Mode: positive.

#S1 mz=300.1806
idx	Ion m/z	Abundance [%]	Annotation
1	95.0855	4
2	97.0648	4	C6H9O+
3	107.0855	8	C8H11+
4	111.0443	3
5	111.0805	5	C7H11O+
6	113.0596	8	C6H9O2+
7	113.0961	8	C7H13O+
8	123.0804	6	C8H11O+
9	125.0961	6	C8H13O+
10	129.0546	4
11	137.0960	4
12	153.0909	5	C9H13O2+
13	155.1066	30	C9H15O2+
14	163.1116	4	C11H15O+
15	165.0910	4	C10H13O2+
16	177.1274	4
17	181.0859	21	C10H13O3+
18	181.1219	10	C11H17O2+
19	189.0906	3
20	195.1378	4
21	205.1222	6	C13H17O2+
22	207.1016	9	C12H15O3+
23	219.1377	4	C14H19O2+
24	223.1329	37	C13H19O3+
25	225.1122	24	C12H17O4+
26	247.1331	8	C15H19O3+
27	265.1435	40	C15H21O4+
28	283.1540	100	C15H23O5+
Ion C15H26NO5+, likely [M+NH4]+ of C15H22O5; structure open. (p = 0.99). Elutes at 396 s.

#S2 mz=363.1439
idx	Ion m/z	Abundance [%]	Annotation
1	119.0856	18	C9H11+
2	157.1012	22	C12H13+
3	161.0961	18	C11H13O+
4	171.1169	23	C13H15+
5	197.1326	18	C15H17+
6	199.1119	20	C14H15O+
7	211.1118	22	C15H15O+
8	215.1071	22	C14H15O2+
9	225.1278	22	C16H17O+
10	229.1220	25	C15H17O2+
11	239.1074	18	C16H15O2+
12	243.1382	23	C16H19O2+
13	253.1226	24	C17H17O2+
14	255.1377	20	C17H19O2+
15	257.1162	22
16	271.1331	36	C17H19O3+
17	281.1174	20	C18H17O3+
18	281.1536	21
19	285.1465	19
20	299.1281	45	C18H19O4+
21	299.1644	31
22	317.1389	42	C18H21O5+
23	317.1762	21
24	327.1229	25	C19H19O5+
25	327.1597	32
26	345.1346	41
27	345.1711	42
28	363.1450	100	C19H23O7+ (precursor)
Ion formula C19H23O7+; adduct and structure open. (p = 0.99). Elutes at 302 s.

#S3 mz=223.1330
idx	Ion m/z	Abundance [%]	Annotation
1	81.0701	9	C6H9+
2	93.0699	10	C7H9+
3	95.0492	55	C6H7O+
4	97.0649	20	C6H9O+
5	105.0699	8	C8H9+
6	107.0855	14	C8H11+
7	109.0649	44	C7H9O+
8	111.0804	9	C7H11O+
9	119.0856	13	C9H11+
10	121.0650	8	C8H9O+
11	121.1012	17
12	123.0805	15	C8H11O+
13	131.0856	8	C10H11+
14	133.1010	8
15	135.0805	13	C9H11O+
16	135.1169	23	C10H15+
17	137.0963	8	C9H13O+
18	145.1012	18
19	149.0961	12	C10H13O+
20	159.1170	21
21	163.0755	10	C10H11O2+
22	163.1119	60	C11H15O+
23	167.0703	19	C9H11O3+
24	177.0912	15
25	177.1272	31	C12H17O+
26	187.1117	16	C13H15O+
27	205.1223	59	C13H17O2+
28	223.1325	100	C13H19O3+ (precursor)
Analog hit: 2-(6-hydroxy-6-methyloctyl)-2H-furan-5-one | CCC(C)(O)CCCCCC1C=CC(=O)O1 | [M+H-H2O]+ | delta +13.9793 | +O -H2. Ion formula C13H19O3+. Likely change: CH2 oxidized to a carbonyl. The link is tentative. Elutes at 295 s.

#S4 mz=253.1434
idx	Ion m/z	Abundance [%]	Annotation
1	83.0493	8	C5H7O+
2	93.0699	14	C7H9+
3	95.0855	12	C7H11+
4	97.0648	28	C6H9O+
5	105.0700	7	C8H9+
6	107.0855	21	C8H11+
7	109.0648	8	C7H9O+
8	111.0804	11	C7H11O+
9	119.0856	9	C9H11+
10	123.0804	17	C8H11O+
11	125.0961	8
12	133.1012	11
13	137.0961	9	C9H13O+
14	139.0754	10	C8H11O2+
15	147.1168	14	C11H15+
16	151.0754	18	C9H11O2+
17	151.1117	18	C10H15O+
18	161.0960	7	C11H13O+
19	161.1325	8	C12H17+
20	171.1169	8	C13H15+
21	175.1117	16	C12H15O+
22	189.1273	27	C13H17O+
23	193.1222	33	C12H17O2+
24	199.1116	8	C14H15O+
25	207.1379	100	C13H19O2+
26	217.1224	52	C14H17O2+
27	235.1328	95	C14H19O3+
28	253.1430	72	C14H21O4+ (precursor)
Level 3: related to the [M+H-H2O]+ ion of artemisinin, CC1CCC2C(C)C(=O)OC3OC4(C)CCC1C32OO4, with -C (-12.0000 Da). Ion formula C14H21O4+. Treat the relationship as a lead only. Elutes at 366 s.

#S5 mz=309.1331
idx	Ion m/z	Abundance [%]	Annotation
1	107.0855	29	C8H11+
2	109.0648	29	C7H9O+
3	119.0856	32	C9H11+
4	133.1013	30
5	145.1012	37
6	149.0600	32	C9H9O2+
7	157.1011	48	C12H13+
8	159.1168	38	C12H15+
9	161.0963	36	C11H13O+
10	171.1169	40	C13H15+
11	175.1116	41	C12H15O+
12	185.0965	32	C13H13O+
13	187.1116	30	C13H15O+
14	189.0908	36	C12H13O2+
15	199.1117	41	C14H15O+
16	201.1273	29	C14H17O+
17	203.1065	55	C13H15O2+
18	217.1222	68	C14H17O2+
19	227.1071	34	C15H15O2+
20	231.1015	37	C14H15O3+
21	245.1172	87	C15H17O3+
22	245.1540	36
23	263.1281	71	C15H19O4+
24	273.1125	50	C16H17O4+
25	273.1488	34
26	291.1232	92	C16H19O5+
27	291.1597	52
28	309.1331	100	C16H21O6+ (precursor)
Ion C16H21O6+, likely [M+H]+ of C16H20O6; structure open. (p = 0.95). Elutes at 318 s.

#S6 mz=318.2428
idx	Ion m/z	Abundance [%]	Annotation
1	81.0700	2	C6H9+
2	93.0698	2	C7H9+
3	95.0855	4	C7H11+
4	105.0698	2	C8H9+
5	107.0854	2	C8H11+
6	109.1015	2	C8H13+
7	119.0855	2	C9H11+
8	133.1007	2
9	159.1169	2	C12H15+
10	161.1325	4	C12H17+
11	173.1327	5	C13H17+
12	177.0910	2	C11H13O2+
13	201.1636	4	C15H21+
14	219.1381	2	C14H19O2+
15	221.1539	7	C14H21O2+
16	229.1952	8	C17H25+
17	237.1125	2
18	255.1223	4
19	265.1439	2
20	271.2062	2	C19H27O+
21	272.1302	2
22	283.1174	3
23	289.2163	14	C19H29O2+
24	300.1255	3
25	300.1613	2
26	300.2327	2	C20H30NO+
27	301.2157	2	C20H29O2+
28	318.2422	100	C20H32NO2+ (precursor)
Ion C20H32NO2+, likely [M+H]+ of C20H31NO2; structure open. (p = 0.79). Elutes at 326 s.

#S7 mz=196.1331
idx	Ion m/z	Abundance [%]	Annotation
1	95.0855	1
2	105.0698	3
3	107.0854	3
4	108.0808	1
5	109.1010	1
6	113.9635	2
7	122.0964	3
8	131.9742	1
9	133.0647	2
10	136.0754	1
11	150.0913	11	C9H12NO+
12	150.1276	4
13	152.1070	2
14	163.0990	1
15	164.1068	3
16	178.1225	100	C11H16NO+
17	196.1331	86	C11H18NO2+ (precursor)
Ion formula C11H18NO2+; adduct and structure open. (p = 1.00). Elutes at 363 s.

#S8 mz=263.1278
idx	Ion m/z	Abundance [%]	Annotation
1	83.0493	17	C5H7O+
2	93.0700	16	C7H9+
3	105.0700	30	C8H9+
4	107.0856	21	C8H11+
5	119.0854	19	C9H11+
6	121.0649	29	C8H9O+
7	131.0855	16	C10H11+
8	133.0650	18	C9H9O+
9	133.1011	20
10	135.0804	30	C9H11O+
11	145.1013	20
12	147.1170	21	C11H15+
13	151.0754	49	C9H11O2+
14	157.1012	29	C12H13+
15	159.1169	17	C12H15+
16	161.0960	21	C11H13O+
17	171.1169	26	C13H15+
18	173.1324	17	C13H17+
19	175.1118	42	C12H15O+
20	189.1274	38	C13H17O+
21	199.1118	32	C14H15O+
22	203.1066	27	C13H15O2+
23	203.1431	17
24	217.1225	100	C14H17O2+
25	235.1328	27	C14H19O3+
26	245.1174	39	C15H17O3+
27	245.1541	36
28	263.1280	66	C15H19O4+ (precursor)
Ion formula C15H19O4+; adduct and structure open. (p = 1.00). Elutes at 381 s.

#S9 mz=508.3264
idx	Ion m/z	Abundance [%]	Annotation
1	79.0543	2
2	81.0338	2
3	81.0701	2	C6H9+
4	82.0654	2
5	91.0542	2
6	93.0699	5	C7H9+
7	95.0492	2
8	95.0855	2
9	105.0697	2
10	107.0854	2
11	109.0648	2
12	110.0965	62	C7H12N+
13	121.0648	1
14	127.0390	5	C6H7O3+
15	128.0420	2
16	133.1007	1
17	135.0806	1
18	145.0497	3	C6H9O4+
19	150.1276	1
20	151.0755	2
21	161.0962	1
22	416.3162	5	C26H42NO3+
23	434.3267	11	C26H44NO4+
24	454.2943	1
25	462.3209	1
26	472.3058	15	C28H42NO5+
27	490.3164	54	C28H44NO6+
28	508.3271	100	C28H46NO7+ (precursor)
Ion formula C28H46NO7+; adduct and structure open. (p = 1.00). Elutes at 380 s.

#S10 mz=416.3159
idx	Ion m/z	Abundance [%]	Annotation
1	81.0701	1	C6H9+
2	93.0699	1	C7H9+
3	95.0856	1	C7H11+
4	107.0854	1	C8H11+
5	109.0650	1
6	120.0808	1
7	158.0960	1
8	160.1120	5	C11H14N+
9	172.1119	1	C12H14N+
10	184.1118	2	C13H14N+
11	186.1277	26	C13H16N+
12	188.1433	2	C13H18N+
13	200.1431	2	C14H18N+
14	211.1335	1
15	212.1434	3	C15H18N+
16	214.1590	2	C15H20N+
17	215.1664	3	C15H21N+•
18	226.1591	10	C16H20N+
19	228.1747	2	C16H22N+
20	317.1750	1
21	335.1494	1
22	353.1610	1
23	363.1827	2
24	380.2938	2	C26H38NO+
25	381.1472	1
26	381.1981	1
27	398.3080	2
28	416.3170	100	C26H42NO3+ (precursor)
Ion formula C26H42NO3+; adduct and structure open. (p = 0.91). Elutes at 376 s.

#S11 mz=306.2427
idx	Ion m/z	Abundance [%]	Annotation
1	79.0544	1	C6H7+
2	81.0700	9	C6H9+
3	83.0856	3	C6H11+
4	84.0445	3	C4H6NO+
5	93.0699	5	C7H9+
6	95.0855	14	C7H11+
7	97.1011	1	C7H13+
8	98.0963	2	C6H12N+
9	100.0393	2	C4H6NO2+
10	102.0549	8	C4H8NO2+
11	107.0855	7	C8H11+
12	109.1012	13	C8H13+
13	113.0596	2	C6H9O2+
14	119.0855	2	C9H11+
15	121.1012	6
16	123.1168	6	C9H15+
17	135.1167	5	C10H15+
18	137.1324	1	C10H17+
19	149.1323	3	C11H17+
20	163.1481	16	C12H19+
21	170.1175	8	C9H16NO2+
22	181.1586	4	C12H21O+
23	246.2216	5	C17H28N+
24	262.2531	2	C18H32N+
25	264.2324	5	C17H30NO+
26	288.1631	2
27	289.1438	1
28	306.2427	100	C19H32NO2+ (precursor)
Ion formula C19H32NO2+; adduct and structure open. (p = 0.99). Elutes at 396 s.

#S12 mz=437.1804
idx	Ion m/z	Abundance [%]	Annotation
1	93.0701	43	C7H9+
2	105.0697	36	C8H9+
3	107.0854	37	C8H11+
4	109.0646	46	C7H9O+
5	119.0854	38	C9H11+
6	121.0648	35	C8H9O+
7	121.1013	39
8	123.0804	47	C8H11O+
9	133.1011	47
10	145.1009	41
11	161.0956	40	C11H13O+
12	173.0964	40	C12H13O+
13	189.0912	36	C12H13O2+
14	199.1115	36	C14H15O+
15	241.1230	35	C16H17O2+
16	253.1238	36
17	267.1379	44	C18H19O2+
18	285.1487	36	C18H21O3+
19	295.1328	40	C19H19O3+
20	309.1477	41	C20H21O3+
21	313.1440	49	C19H21O4+
22	327.1595	53	C20H23O4+
23	355.1540	63	C21H23O5+
24	373.1650	89	C21H25O6+
25	391.1770	38
26	401.1570	52
27	419.1697	81	C22H27O8+
28	437.1793	100	C22H29O9+ (precursor)
Ion C22H29O9+, likely [M+H]+ of C22H28O9; structure open. Likely class: Prenol lipids. (p = 0.87). Elutes at 342 s.

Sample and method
Source given for the study: environmental samples
MS platform: Q Exactive
Preparation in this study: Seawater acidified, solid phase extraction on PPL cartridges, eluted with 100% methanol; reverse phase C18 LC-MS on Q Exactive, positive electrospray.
This injection: latitude and longitude as deposited: 18.50 N, 108.50 W; method: C18 reverse phase, Q Exactive, positive ESI; setting: Surface; material: dissolved organic matter from seawater (PPL extract); extract: solid phase extraction (PPL), methanol
Title: Lab ETNP 2017 and 2018
